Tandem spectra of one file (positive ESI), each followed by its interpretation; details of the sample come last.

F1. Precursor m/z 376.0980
strong (>30%): 149.072 [C8H9N2O+] 228.030
medium (5-30%): 134.049 137.866 149.044 169.076 179.029 [C8H7N2OS+] 181.076 [C12H9N2+] 198.074 [C9H12NO4+] 210.021 229.038 247.987
weak (<5%): 82.942 151.080 163.071 197.063 211.029 275.985
Annotation: C17H17N3O5S, [M+H]+: COc1ccc2[nH]c(S(=O)Cc3ncc(C(=O)O)c(OC)c3C)nc2c1 or an isomer (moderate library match). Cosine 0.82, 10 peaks. Elutes at 156 s.

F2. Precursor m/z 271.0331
strong (>30%): 156.013 [C6H6NO2S+ (*S(=O)(=O)c1ccc(N)cc1)] 271.034 [precursor]
medium (5-30%): 92.050 [C6H6N+ (*c1ccc(N)cc1)] 108.044 [C6H6NO+] 157.016
weak (<5%): 116.028 [C3H6N3S+]
Annotation: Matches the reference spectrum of sulfamethizole. Formula C9H10N4O2S2, ion [M+H]+, structure n1nc(C)sc1NS(=O)(=O)c1ccc(N)cc1. Class: Benzenoids > Benzene and substituted derivatives. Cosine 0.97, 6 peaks. Elutes at 146 s.

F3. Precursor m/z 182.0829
strong (>30%): 136.076 [C8H10NO+ (loss of CH2O2)] 165.055 [C9H9O3+ (loss of NH3)] 182.082 [precursor]
medium (5-30%): 119.049 [C8H7O+ (loss of CH5NO2)] 123.045 [C7H7O2+ (loss of C2H5NO)] 137.081 147.044 [C9H7O2+ (loss of H2O + NH3)] 166.057
Annotation: C9H11NO3, seen as [M+H]+. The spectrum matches Tyrosine, NC(Cc1ccc(O)cc1)C(=O)O (MSI level 2). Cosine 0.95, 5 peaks. Elutes at 22 s.

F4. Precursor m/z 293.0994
strong (>30%): 132.066 [C5H10NO3+] 160.062 [C6H10NO4+ (*CCN(CC(=O)O)CC(=O)O)] 293.100 [precursor]
medium (5-30%): 161.065
Annotation: Level 2: EDTA | C10H16N2O8 | [M+H]+ | O=C(O)CN(CCN(CC(=O)O)CC(=O)O)CC(=O)O. Elutes at 18 s.

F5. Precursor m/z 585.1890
strong (>30%): 293.099
medium (5-30%): 160.061 [C6H10NO4+] 294.102
Annotation: The ion is C20H33N4O16+. Likely class: Carboxylic acids and derivatives. Elutes at 20 s.

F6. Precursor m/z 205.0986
strong (>30%): 188.072 [C11H10NO2+ (loss of NH3)]
medium (5-30%): 146.060 [C9H8NO+ (loss of C2H5NO)] 189.075 205.098 [precursor]
weak (<5%): 144.082 [C10H10N+ (loss of CH3NO2)] 159.094 [C10H11N2+ (loss of CH2O2)]
Annotation: Putatively Tryptophan (C11H12N2O2, [M+H]+): [nH]1cc(CC(N)C(=O)O)c2ccccc12 The isomer O=C(O)CNCc1c[nH]c2ccccc12 fits about as well. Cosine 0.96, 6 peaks. Elutes at 76 s.

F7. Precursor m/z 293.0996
strong (>30%): 132.066 [C5H10NO3+] 160.062 [C6H10NO4+ (*CCN(CC(=O)O)CC(=O)O)] 293.100 [precursor]
medium (5-30%): 161.065 247.094 [C9H15N2O6+ (loss of CH2O2)]
Annotation: C10H16N2O8, seen as [M+H]+; assigned to EDTA, O=C(O)CN(CCN(CC(=O)O)CC(=O)O)CC(=O)O. Likely class: Carboxylic acids and derivatives. Elutes at 16 s.
Candidates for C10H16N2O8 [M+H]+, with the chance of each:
  EDTA, O=C(O)CN(CCN(CC(=O)O)CC(=O)O)CC(=O)O 0.94
  something else 0.06

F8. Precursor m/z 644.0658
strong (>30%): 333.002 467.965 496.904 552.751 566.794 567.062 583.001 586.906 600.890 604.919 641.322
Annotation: Not annotated. Elutes at 127 s.

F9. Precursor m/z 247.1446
strong (>30%): 146.061 [C9H8NO+] 188.070 [C11H10NO2+ (loss of C3H9N)]
medium (5-30%): 124.089 147.068 189.077 190.075 247.146 [precursor]
Annotation: The ion is C14H19N2O2+. Likely class: Carboxylic acids and derivatives. Elutes at 122 s.

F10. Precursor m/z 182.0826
strong (>30%): 136.076 [C8H10NO+ (loss of CH2O2)] 165.056 [C9H9O3+ (loss of NH3)] 182.083 [precursor]
medium (5-30%): 119.049 [C8H7O+ (loss of CH5NO2)] 123.046 137.078 147.045 [C9H7O2+ (loss of H2O + NH3)] 166.059
Annotation: Level 2: Tyrosine | C9H11NO3 | [M+H]+ | NC(Cc1ccc(O)cc1)C(=O)O. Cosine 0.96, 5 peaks. Elutes at 23 s.

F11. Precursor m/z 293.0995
strong (>30%): 160.062 [C6H10NO4+ (*CCN(CC(=O)O)CC(=O)O)] 293.100 [precursor]
medium (5-30%): 132.066 [C5H10NO3+] 161.065
Annotation: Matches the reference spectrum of EDTA. Formula C10H16N2O8, ion [M+H]+, structure O=C(O)CN(CCN(CC(=O)O)CC(=O)O)CC(=O)O. Elutes at 17 s.

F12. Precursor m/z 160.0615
strong (>30%): 114.056 [C5H8NO2+ (loss of CH2O2)] 132.066 [C5H10NO3+ (loss of CO)] 160.062 [precursor]
medium (5-30%): 86.060 [C4H8NO+ (loss of C2H2O3)] 88.038 [C3H6NO2+ (loss of C3H4O2)] 104.071 [C4H10NO2+ (loss of C2O2)] 133.071
weak (<5%): 89.048 102.057 [C4H8NO2+ (loss of C2H2O2)]
Annotation: The ion is C6H10NO4+. May be an in-source fragment. Elutes at 19 s.

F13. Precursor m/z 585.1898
strong (>30%): 293.099
medium (5-30%): 160.061 [C6H10NO4+] 294.102
Annotation: The ion is C20H33N4O16+. Likely class: Carboxylic acids and derivatives. Elutes at 21 s.

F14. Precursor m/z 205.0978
strong (>30%): 188.074
medium (5-30%): 132.081 [C9H10N+ (loss of C2H3NO2)] 143.074 144.081 [C10H10N+ (loss of CH3NO2)] 146.059 [C9H8NO+ (loss of C2H5NO)] 159.093 [C10H11N2+ (loss of CH2O2)] 181.947 205.100
weak (<5%): 116.988 118.056
Annotation: Putatively Tryptophan (C11H12N2O2, [M+H]+): NC(Cc1c[nH]c2ccccc12)C(=O)O Alternative with the same formula: O=C(O)CNCc1c[nH]c2ccccc12. Class: Organoheterocyclic compounds / Indoles and derivatives. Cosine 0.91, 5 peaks. Elutes at 74 s.

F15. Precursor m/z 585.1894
strong (>30%): 293.100
medium (5-30%): 160.061 [C6H10NO4+] 294.103
Annotation: The ion is C20H33N4O16+. Elutes at 22 s.

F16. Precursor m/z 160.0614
strong (>30%): 132.066 [C5H10NO3+ (loss of CO)] 160.062 [precursor]
medium (5-30%): 86.059 [C4H8NO+ (loss of C2H2O3)] 88.039 [C3H6NO2+ (loss of C3H4O2)] 104.072 [C4H10NO2+ (loss of C2O2)] 114.056 [C5H8NO2+ (loss of CH2O2)]
Annotation: The ion is C6H10NO4+. May be an in-source fragment. Elutes at 21 s.

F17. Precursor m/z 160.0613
strong (>30%): 132.066 [C5H10NO3+ (loss of CO)] 160.062 [precursor]
medium (5-30%): 86.059 [C4H8NO+ (loss of C2H2O3)] 88.041 [C3H6NO2+ (loss of C3H4O2)] 102.056 [C4H8NO2+ (loss of C2H2O2)] 114.054 [C5H8NO2+ (loss of CH2O2)]
weak (<5%): 132.039
Annotation: The ion is C6H10NO4+. May be an in-source fragment. Elutes at 22 s.

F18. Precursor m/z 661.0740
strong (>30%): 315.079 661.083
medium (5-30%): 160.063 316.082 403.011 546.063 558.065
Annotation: No annotation. Elutes at 32 s.

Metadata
Species: Homo sapiens
Instrument: maXis
Preparation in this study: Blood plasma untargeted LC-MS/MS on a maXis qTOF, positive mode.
Material: blood plasma
Clinical group: after antibiotics
Time: 120 min after dosing
Method: LC-MS/MS positive mode maXis
Treatment: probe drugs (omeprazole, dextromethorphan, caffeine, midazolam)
Data set: INN - Drug Metabolism Blood
